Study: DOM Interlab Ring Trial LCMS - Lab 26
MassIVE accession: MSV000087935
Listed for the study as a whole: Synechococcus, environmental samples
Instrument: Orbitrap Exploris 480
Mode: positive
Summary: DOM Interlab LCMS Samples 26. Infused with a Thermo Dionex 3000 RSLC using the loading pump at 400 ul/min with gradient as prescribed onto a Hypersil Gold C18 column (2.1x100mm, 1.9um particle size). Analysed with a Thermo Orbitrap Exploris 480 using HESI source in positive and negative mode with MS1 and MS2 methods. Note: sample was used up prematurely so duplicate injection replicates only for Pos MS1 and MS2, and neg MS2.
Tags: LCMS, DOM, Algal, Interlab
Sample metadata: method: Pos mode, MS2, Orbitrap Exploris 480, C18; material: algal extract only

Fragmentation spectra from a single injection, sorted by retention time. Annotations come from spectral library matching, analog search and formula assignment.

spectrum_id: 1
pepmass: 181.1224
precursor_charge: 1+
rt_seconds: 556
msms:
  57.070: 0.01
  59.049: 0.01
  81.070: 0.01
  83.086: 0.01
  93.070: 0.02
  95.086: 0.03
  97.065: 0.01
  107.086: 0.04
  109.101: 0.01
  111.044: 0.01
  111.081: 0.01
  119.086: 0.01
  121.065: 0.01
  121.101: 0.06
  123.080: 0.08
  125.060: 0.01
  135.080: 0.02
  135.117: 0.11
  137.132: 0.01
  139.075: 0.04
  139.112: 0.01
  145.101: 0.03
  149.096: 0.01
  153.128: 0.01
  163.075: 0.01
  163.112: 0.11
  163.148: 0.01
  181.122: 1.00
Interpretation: Neutral losses: H2O (water) to 163.112, CH2O2 (formic acid (or H2O + CO)) to 135.117, C3H6O2 (methyl acetate or propionic acid) to 107.086. Neutral formula C11H16O2 ([M+H]+); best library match Dihydroactinidiolide, SMILES CC1(C)CCCC2(C)OC(=O)C=C12.

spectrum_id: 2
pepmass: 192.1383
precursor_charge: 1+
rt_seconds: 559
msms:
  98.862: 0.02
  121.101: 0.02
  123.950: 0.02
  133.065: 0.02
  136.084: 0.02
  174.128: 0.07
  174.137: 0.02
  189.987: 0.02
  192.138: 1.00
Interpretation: Main product ions: 174.128 C12H16N+, 133.065 C9H9O+, 121.101 C9H13+. Likely formula C12H17NO ([M+H]+, ion C12H18NO+). (p = 0.93).
Structure candidates for C12H17NO [M+H]+, most likely first: 15% 4-ethyl-2-methyl-5,6,7,8-tetrahydroquinolin-5-ol, CCc1cc(C)nc2c1C(O)CCC2; 7% Pentedrone, CCCC(NC)C(=O)c1ccccc1; 6% 1,2,5,7a,8,9,10,11-octahydropyrrolo[2,1-j]quinolin-3-one, O=C1CCC23CCCCC2C=CCN13; 72% other

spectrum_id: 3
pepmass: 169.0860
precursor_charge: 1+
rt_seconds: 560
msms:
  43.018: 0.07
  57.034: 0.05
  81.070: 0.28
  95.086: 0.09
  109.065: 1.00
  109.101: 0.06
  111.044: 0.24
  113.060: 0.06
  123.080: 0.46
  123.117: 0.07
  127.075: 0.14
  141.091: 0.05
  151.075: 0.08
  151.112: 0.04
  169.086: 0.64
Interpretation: Main product ions: 123.080 C8H11O+, 111.044 C6H7O2+, 109.065 C7H9O+, 81.070 C6H9+. Likely formula C9H12O3 ([M+H]+, ion C9H13O3+). (p = 0.83).
Structure candidates for C9H12O3 [M+H]+, most likely first: 27% 3-methyl-2-(3-oxobutyl)-2H-furan-5-one, CC(=O)CCC1OC(=O)C=C1C; 14% 3,5-dimethyl-5-(2-oxopropyl)furan-2-one, CC(=O)CC1(C)C=C(C)C(=O)O1; 5% CC(=O)CCC1=C(C)COC1=O (in silico); 54% other

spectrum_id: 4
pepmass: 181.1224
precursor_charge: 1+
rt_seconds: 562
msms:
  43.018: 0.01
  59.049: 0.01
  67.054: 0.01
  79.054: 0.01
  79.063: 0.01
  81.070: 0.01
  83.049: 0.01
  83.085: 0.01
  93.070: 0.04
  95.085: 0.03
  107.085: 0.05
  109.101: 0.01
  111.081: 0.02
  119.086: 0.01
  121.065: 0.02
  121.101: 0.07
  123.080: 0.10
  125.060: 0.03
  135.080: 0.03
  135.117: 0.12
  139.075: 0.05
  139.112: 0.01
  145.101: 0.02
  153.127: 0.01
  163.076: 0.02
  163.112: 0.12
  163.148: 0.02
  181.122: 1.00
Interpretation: The precursor loses H2O (water) to 163.112, CH2O2 (formic acid (or H2O + CO)) to 135.117. Tentative: Dihydroactinidiolide (C11H16O2, [M+H]+), CC1(C)CCCC2(C)OC(=O)C=C12, or a close isomer.

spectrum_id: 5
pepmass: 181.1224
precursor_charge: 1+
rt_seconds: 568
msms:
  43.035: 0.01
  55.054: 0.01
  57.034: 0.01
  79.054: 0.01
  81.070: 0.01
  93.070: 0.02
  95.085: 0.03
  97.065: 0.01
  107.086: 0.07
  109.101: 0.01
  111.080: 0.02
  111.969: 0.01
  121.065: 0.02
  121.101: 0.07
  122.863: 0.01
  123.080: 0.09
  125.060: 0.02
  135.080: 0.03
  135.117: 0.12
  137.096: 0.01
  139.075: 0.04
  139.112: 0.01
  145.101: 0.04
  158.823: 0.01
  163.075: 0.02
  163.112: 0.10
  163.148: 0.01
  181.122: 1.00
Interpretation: Fragment formulas: 163.112 C11H15O+, 135.117 C10H15+. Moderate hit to Dihydroactinidiolide, CC1(C)CCCC2(C)OC(=O)C=C12; C11H16O2 as [M+H]+. The formula is firmer than the structure.

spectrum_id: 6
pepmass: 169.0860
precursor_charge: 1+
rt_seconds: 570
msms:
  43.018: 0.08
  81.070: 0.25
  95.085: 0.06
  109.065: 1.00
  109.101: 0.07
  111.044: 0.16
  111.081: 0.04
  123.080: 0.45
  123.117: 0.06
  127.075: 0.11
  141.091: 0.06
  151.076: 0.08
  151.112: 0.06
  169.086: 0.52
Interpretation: Assigned ions: 151.076 C9H11O2+, 127.075 C7H11O2+, 123.080 C8H11O+, 111.044 C6H7O2+, 109.065 C7H9O+, 81.070 C6H9+. Likely formula C9H12O3 ([M+H]+, ion C9H13O3+). (p = 0.83).
Structure candidates for C9H12O3 [M+H]+, most likely first: 27% 3-methyl-2-(3-oxobutyl)-2H-furan-5-one, CC(=O)CCC1OC(=O)C=C1C; 14% 3,5-dimethyl-5-(2-oxopropyl)furan-2-one, CC(=O)CC1(C)C=C(C)C(=O)O1; 5% CC(=O)CCC1=C(C)COC1=O (in silico); 54% other

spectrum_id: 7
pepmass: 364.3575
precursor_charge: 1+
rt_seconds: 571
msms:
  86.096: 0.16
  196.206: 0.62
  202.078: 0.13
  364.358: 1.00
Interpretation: Main product ions: 196.206 C13H26N+, 86.096 C5H12N+. Best ion formula, uncertain: C24H46NO+. (p = 0.84)

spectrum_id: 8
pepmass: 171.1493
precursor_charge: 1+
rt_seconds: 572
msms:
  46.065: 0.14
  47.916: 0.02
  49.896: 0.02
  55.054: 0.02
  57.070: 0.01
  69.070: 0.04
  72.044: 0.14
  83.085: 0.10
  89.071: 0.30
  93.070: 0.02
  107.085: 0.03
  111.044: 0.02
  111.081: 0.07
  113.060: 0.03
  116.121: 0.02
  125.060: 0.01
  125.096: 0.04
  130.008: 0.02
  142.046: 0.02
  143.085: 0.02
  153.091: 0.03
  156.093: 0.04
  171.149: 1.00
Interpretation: Assigned ions: 89.071 C3H9N2O+, 83.085 C6H11+, 72.044 C3H6NO+, 46.065 C2H8N+. Likely formula C9H18N2O ([M+H]+, ion C9H19N2O+). (p = 0.96).
Structure candidates for C9H18N2O [M+H]+, most likely first: 44% 3-Cyclohexyl-1,1-dimethylurea, CN(C)C(=O)NC1CCCCC1; 56% other

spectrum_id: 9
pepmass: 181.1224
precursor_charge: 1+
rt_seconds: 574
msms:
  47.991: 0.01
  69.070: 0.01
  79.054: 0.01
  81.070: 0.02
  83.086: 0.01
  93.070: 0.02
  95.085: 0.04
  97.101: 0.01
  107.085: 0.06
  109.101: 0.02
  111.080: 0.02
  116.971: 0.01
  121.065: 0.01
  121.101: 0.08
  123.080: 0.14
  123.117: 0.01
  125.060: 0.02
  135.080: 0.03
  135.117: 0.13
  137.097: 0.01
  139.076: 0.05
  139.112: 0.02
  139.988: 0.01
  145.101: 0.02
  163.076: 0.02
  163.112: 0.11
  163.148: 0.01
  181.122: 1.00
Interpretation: Losses: H2O (water) to 163.112, CH2O2 (formic acid (or H2O + CO)) to 135.117, C3H6O2 (methyl acetate or propionic acid) to 107.085. Formula C11H16O2, ion [M+H]+. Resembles Dihydroactinidiolide (C1(=O)C=C2C(C)(C)CCCC2(C)O1) but not peak for peak; possibly an isomer.

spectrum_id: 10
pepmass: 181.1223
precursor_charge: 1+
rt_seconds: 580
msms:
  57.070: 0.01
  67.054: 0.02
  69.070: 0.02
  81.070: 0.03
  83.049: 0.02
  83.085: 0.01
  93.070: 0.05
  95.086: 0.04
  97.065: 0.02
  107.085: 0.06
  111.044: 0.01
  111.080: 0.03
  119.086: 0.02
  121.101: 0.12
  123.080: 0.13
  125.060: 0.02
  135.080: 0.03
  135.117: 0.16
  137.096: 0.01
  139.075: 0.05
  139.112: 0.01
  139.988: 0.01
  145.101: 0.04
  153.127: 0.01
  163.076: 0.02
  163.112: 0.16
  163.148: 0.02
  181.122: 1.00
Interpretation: Losses: H2O (water) to 163.112, CH2O2 (formic acid (or H2O + CO)) to 135.117. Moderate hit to Dihydroactinidiolide, C1(C)(C)CCCC2(C)OC(=O)C=C12; C11H16O2 as [M+H]+. The formula is firmer than the structure.

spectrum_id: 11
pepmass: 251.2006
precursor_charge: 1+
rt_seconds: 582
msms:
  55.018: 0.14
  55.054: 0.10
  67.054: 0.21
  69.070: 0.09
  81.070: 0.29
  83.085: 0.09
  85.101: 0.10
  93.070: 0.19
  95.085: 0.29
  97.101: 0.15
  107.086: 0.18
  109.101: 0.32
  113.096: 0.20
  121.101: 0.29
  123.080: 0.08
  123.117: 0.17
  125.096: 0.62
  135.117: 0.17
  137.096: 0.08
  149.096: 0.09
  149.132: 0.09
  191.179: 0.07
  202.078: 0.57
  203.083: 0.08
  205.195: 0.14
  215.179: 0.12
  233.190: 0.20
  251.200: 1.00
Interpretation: Main product ions: 125.096 C8H13O+, 109.101 C8H13+. The ion is C16H27O2+. (p = 1.00)

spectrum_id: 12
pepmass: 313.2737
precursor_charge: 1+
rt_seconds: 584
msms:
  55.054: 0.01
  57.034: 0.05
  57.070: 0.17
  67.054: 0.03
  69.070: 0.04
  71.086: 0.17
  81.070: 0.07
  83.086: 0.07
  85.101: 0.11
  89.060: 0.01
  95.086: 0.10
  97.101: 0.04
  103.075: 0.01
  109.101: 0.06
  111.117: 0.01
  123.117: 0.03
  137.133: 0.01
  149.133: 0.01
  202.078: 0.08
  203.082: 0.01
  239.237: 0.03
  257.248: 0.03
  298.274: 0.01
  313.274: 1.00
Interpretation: Assigned ions: 95.086 C7H11+, 85.101 C6H13+, 83.086 C6H11+, 81.070 C6H9+, 71.086 C5H11+, 57.070 C4H9+. The ion is C19H37O3+. (p = 1.00)

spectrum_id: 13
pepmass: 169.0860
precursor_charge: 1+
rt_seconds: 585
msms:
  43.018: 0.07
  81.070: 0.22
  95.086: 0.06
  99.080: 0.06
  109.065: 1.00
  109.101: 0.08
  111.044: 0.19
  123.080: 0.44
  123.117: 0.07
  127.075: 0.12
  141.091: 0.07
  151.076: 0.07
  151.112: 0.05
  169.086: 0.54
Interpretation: Fragments: 123.080 C8H11O+, 109.065 C7H9O+. Likely formula C9H12O3 ([M+H]+, ion C9H13O3+). (p = 0.83).
Structure candidates for C9H12O3 [M+H]+, most likely first: 27% 3-methyl-2-(3-oxobutyl)-2H-furan-5-one, CC(=O)CCC1OC(=O)C=C1C; 14% 3,5-dimethyl-5-(2-oxopropyl)furan-2-one, CC(=O)CC1(C)C=C(C)C(=O)O1; 5% CC(=O)CCC1=C(C)COC1=O (in silico); 54% other

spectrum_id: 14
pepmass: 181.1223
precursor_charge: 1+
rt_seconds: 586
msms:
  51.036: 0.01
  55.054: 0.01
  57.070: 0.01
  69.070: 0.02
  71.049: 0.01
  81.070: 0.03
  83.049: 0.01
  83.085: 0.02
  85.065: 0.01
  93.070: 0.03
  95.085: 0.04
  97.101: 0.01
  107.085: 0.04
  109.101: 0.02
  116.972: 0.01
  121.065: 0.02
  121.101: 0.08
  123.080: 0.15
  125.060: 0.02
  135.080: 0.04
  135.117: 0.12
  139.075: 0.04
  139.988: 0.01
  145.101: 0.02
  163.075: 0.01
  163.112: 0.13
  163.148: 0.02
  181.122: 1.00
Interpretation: Losses: H2O (water) to 163.112, CH2O2 (formic acid (or H2O + CO)) to 135.117. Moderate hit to Dihydroactinidiolide, C1CC(C)(C)C2=CC(=O)OC2(C)C1; C11H16O2 as [M+H]+. The formula is firmer than the structure.

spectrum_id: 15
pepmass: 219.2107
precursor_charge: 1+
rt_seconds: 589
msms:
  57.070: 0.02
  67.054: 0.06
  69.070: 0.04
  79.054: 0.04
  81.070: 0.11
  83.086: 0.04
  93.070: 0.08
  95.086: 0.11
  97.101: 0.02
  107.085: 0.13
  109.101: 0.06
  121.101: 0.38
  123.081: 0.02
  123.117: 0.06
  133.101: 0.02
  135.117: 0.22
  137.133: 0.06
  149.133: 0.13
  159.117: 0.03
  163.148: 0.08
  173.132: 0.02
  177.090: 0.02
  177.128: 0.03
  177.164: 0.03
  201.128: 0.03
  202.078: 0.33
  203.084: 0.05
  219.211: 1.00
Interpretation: Fragment formulas: 135.117 C10H15+, 121.101 C9H13+, 107.085 C8H11+. The ion is C16H27+. May be an in-source fragment. (p = 1.00)

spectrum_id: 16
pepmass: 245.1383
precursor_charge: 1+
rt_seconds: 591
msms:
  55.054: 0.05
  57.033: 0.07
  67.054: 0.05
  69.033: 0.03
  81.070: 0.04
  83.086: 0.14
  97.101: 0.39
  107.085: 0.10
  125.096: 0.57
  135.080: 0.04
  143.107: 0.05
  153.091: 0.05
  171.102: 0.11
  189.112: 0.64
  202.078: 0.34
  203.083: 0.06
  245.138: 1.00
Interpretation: Main product ions: 189.112 C9H17O4+, 125.096 C8H13O+, 97.101 C7H13+, 83.086 C6H11+. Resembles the [M+H]+ spectrum of Diethyl 2-methyl-3-oxosuccinate (CCOC(=O)C(=O)C(C)C(=O)OCC, m/z 203.0914); the precursor differs by +C3H6. Formula C12H20O5, [M+H]+. The scaffold is a hypothesis.

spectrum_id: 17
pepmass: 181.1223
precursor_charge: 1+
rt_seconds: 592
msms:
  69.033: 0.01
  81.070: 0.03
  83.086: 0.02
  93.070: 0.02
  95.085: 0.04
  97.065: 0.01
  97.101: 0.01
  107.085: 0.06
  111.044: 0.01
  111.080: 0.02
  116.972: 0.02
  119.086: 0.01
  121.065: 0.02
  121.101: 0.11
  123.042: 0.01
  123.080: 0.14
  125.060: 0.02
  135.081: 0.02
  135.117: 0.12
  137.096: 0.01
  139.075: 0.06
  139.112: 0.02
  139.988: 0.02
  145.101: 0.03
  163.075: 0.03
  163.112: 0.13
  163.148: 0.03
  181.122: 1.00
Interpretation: Fragment formulas: 163.112 C11H15O+, 135.117 C10H15+, 123.080 C8H11O+, 121.101 C9H13+. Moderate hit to Dihydroactinidiolide, CC1(C)CCCC2(C)OC(=O)C=C12; C11H16O2 as [M+H]+. The formula is firmer than the structure.

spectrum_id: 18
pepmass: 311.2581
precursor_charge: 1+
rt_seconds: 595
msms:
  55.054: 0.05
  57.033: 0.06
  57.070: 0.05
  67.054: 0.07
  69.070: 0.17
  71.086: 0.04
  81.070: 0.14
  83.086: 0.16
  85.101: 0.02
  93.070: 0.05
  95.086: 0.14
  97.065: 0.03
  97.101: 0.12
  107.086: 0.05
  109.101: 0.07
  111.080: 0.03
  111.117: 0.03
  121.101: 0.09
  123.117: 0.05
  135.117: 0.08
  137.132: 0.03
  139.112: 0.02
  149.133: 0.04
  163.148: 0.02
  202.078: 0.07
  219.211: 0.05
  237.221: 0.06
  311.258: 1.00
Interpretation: Peaks explained: 95.086 C7H11+, 83.086 C6H11+, 69.070 C5H9+. The ion is C19H35O3+. (p = 1.00)

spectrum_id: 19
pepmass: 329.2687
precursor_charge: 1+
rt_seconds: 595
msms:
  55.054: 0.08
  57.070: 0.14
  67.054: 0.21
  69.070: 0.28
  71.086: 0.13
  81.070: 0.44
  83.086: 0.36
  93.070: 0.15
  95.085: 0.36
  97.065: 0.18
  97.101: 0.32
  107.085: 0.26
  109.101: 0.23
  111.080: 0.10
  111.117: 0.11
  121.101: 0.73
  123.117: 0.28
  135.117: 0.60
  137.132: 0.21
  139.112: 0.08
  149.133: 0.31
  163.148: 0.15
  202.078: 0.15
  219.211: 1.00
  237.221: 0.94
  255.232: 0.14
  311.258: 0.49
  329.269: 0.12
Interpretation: Fragments: 237.221 C16H29O+, 219.211 C16H27+. Likely formula C19H36O4 ([M+H]+, ion C19H37O4+). Class: Glycerolipids. (p = 0.97)

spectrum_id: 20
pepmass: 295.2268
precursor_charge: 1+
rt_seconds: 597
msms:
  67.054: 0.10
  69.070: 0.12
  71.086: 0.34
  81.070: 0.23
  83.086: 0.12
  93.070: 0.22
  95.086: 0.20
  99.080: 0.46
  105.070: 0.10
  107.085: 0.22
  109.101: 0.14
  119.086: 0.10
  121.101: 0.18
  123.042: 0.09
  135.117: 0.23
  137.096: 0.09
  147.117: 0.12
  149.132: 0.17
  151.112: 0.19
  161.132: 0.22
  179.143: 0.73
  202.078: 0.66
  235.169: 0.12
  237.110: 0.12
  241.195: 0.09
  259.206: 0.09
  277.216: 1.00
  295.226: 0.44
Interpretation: Fragments: 277.216 C18H29O2+, 179.143 C12H19O+, 99.080 C6H11O+. The ion is C18H31O3+. (p = 1.00)

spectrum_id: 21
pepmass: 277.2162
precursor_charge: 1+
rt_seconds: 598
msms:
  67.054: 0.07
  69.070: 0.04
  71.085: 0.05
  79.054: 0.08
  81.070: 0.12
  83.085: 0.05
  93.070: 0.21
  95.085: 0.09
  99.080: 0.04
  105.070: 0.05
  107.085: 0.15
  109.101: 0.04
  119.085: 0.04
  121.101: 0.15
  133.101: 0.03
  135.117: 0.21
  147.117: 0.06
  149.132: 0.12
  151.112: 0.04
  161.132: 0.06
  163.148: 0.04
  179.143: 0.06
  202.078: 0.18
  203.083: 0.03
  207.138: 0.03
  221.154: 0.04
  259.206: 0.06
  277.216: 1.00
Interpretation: Fragment formulas: 135.117 C10H15+, 107.085 C8H11+, 93.070 C7H9+. The ion is C18H29O2+. (p = 1.00)

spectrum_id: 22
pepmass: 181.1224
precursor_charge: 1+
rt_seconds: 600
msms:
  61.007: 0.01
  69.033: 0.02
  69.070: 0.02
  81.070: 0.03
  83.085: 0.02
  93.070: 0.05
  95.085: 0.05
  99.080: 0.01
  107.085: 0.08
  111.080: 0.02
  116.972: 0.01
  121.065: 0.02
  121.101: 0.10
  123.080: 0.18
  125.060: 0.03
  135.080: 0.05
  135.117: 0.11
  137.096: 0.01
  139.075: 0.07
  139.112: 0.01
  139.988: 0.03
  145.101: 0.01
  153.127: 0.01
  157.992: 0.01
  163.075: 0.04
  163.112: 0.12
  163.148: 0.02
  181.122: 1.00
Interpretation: Main product ions: 163.112 C11H15O+, 139.075 C8H11O2+, 135.117 C10H15+, 123.080 C8H11O+, 121.101 C9H13+, 107.085 C8H11+. The ion is C11H17O2+. (p = 1.00)
